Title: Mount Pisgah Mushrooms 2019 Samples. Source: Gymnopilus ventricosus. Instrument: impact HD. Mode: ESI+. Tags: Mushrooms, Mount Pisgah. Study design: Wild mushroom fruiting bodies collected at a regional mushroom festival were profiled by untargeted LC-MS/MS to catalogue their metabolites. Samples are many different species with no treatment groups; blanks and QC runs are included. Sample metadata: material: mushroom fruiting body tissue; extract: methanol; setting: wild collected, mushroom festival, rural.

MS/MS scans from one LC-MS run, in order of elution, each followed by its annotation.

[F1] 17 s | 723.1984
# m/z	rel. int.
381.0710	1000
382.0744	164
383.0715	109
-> Ion C21H43N2O23S+; neutral C21H39NO23S, RDBE 3; structure open.

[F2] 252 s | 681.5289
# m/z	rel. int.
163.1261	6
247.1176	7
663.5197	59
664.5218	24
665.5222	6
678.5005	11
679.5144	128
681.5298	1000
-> Best formula C38H74O8 as [M+Na]+; not identified further.
Peaks:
  247.1176 C11H19O6+
  663.5197 C38H72NaO7+ (H2O lost)
  681.5298 C38H74NaO8+ (precursor)

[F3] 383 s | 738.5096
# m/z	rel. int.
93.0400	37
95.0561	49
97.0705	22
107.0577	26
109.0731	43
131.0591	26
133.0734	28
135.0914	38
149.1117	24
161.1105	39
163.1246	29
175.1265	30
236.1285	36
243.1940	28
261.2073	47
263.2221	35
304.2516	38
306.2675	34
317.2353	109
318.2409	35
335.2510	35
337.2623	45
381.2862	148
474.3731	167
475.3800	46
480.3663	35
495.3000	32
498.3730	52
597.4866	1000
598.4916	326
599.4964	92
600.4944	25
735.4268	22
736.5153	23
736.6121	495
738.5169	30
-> [M+H]+ of PE 36:5, C41H72NO8P (rule-based lipid annotation).
Peaks:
  261.2073 C14H29O4+
  317.2353 C20H31NO2+•
  474.3731 C26H53NO4P+
  475.3800 C30H51O4+
  498.3730 C28H53NO4P+
  597.4866 C39H65O4+

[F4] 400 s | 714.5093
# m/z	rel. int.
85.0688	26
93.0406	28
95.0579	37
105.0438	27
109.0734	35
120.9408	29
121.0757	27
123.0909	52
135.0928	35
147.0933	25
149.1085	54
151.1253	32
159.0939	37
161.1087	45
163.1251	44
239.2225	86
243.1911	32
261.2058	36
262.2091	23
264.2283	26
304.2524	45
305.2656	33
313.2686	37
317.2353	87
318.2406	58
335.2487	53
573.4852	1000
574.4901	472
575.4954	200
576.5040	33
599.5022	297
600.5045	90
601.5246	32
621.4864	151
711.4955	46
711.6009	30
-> Level 3: PE 34:3 | C39H72NO8P | [M+H]+.
Peaks:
  573.4852 C37H65O4+
  621.4864 C34H70O7P+ (C5H3NO lost)

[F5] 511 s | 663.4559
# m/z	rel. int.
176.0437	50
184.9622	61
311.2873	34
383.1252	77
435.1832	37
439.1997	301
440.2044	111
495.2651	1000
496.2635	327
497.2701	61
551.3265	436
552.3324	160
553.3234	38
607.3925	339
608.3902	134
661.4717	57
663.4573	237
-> Putatively Tris(2,4-di-tert-butylphenyl)phosphate (C42H63O4P, [M+H]+): CC(C)(C)c1cc(C(C)(C)C)ccc1OP(=O)(Oc1ccc(C(C)(C)C)cc1C(C)(C)C)Oc1ccc(C(C)(C)C)cc1C(C)(C)C.
Peaks:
  495.2651 C30H40O4P+
  551.3265 C34H48O4P+
  607.3925 C38H56O4P+ (C4H8 lost)
  663.4573 C42H64O4P+ (precursor)

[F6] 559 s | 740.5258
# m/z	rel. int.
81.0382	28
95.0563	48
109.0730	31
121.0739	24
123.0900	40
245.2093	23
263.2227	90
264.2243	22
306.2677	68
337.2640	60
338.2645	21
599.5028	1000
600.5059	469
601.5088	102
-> PE 36:4, C41H74NO8P, [M+H]+; phosphatidylethanolamine by its class-specific fragments.
Peaks:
  263.2227 C14H31O4+
  599.5028 C39H67O4+
